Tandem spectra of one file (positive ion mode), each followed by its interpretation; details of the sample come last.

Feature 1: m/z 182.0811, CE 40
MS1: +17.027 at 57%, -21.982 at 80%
63.8903 13
64.9399 12
87.0440 18 C4H7O2+
89.9192 13
91.0543 26 C7H7+
99.9802 23
103.0391 23 C4H7O3+
117.9899 19
119.0489 39 C8H7O+
123.0443 39 C7H7O2+
136.0013 19
136.0758 100 C8H10NO+
146.0599 15 C9H8NO+
154.0862 47 C8H12NO2+
182.0808 30 precursor
-> Ion C9H12NO3+, likely [M+H]+ of C9H11NO3; structure open. Observed at 463 s.
Possible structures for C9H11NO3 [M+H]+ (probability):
- 0.13 Tyrosine, NC(Cc1ccc(O)cc1)C(=O)O
- 0.08 3-Hydroxyphenylalanine, NC(Cc1cccc(O)c1)C(=O)O
- 0.04 o-Tyrosine, NC(Cc1ccccc1O)C(=O)O
- 0.75 something else

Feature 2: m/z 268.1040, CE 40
59.0494 3
85.8660 2
94.8969 3
109.1014 6
118.8589 2
136.0618 100 C5H6N5+
138.0221 15
191.8704 3
262.7769 3
-> Ion C10H14N5O4+, likely [M+H]+ of C10H13N5O4; structure open. Observed at 463 s.
Possible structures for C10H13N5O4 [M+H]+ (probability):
- 0.30 Adenosine, Nc1ncnc2c1ncn2C1OC(CO)C(O)C1O
- 0.06 2-(hydroxymethyl)-5-(2-imino-1H-purin-9-yl)oxolane-3,4-diol, N=c1nc2c(c[nH]1)ncn2C1OC(CO)C(O)C1O
- 0.64 something else

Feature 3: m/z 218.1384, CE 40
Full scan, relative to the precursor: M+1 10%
57.0703 5 C4H9+
59.0493 4
67.0543 3
69.0699 6 C5H9+
70.0287 4
72.0445 17 C3H6NO+
73.0283 3
85.0284 18 C4H5O2+
85.0648 14 C5H9O+
86.0319 8
86.0963 2
87.0324 10
87.0804 2
90.0550 100 C3H8NO2+
95.0492 6 C6H7O+
98.0237 21 C4H4NO2+
100.0392 4
103.0753 10 C5H11O2+
113.0599 4
116.0343 14 C4H6NO3+
124.0758 20 C7H10NO+
142.0863 11 C7H12NO2+
160.0967 3
166.0857 2
184.0968 15 C9H14NO3+
202.1074 15 C9H16NO4+
-> Composition C10H20NO4+; not identified further. Observed at 464 s.

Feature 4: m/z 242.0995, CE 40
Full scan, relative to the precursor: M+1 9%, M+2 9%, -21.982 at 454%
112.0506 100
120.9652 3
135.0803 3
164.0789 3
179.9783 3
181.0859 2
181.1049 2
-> Unassigned. Observed at 471 s.

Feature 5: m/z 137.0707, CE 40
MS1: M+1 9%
92.0496 1 C6H6N+
94.0651 8 C6H8N+
110.0602 2 C6H8NO+
137.0711 100 precursor
-> Composition C7H9N2O+; not identified further. Class: Pyridines and derivatives. Observed at 471 s.

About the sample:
Species: Mus musculus
MS platform: Thermo Q Exactive Plus Orbitrap
Sample metadata: treatment: untreated; genotype: ApoE knockout; material: bone marrow-derived macrophages; chromatography: HILIC; XBridge Amide (100 x 4.6mm, 3.5um)
Title: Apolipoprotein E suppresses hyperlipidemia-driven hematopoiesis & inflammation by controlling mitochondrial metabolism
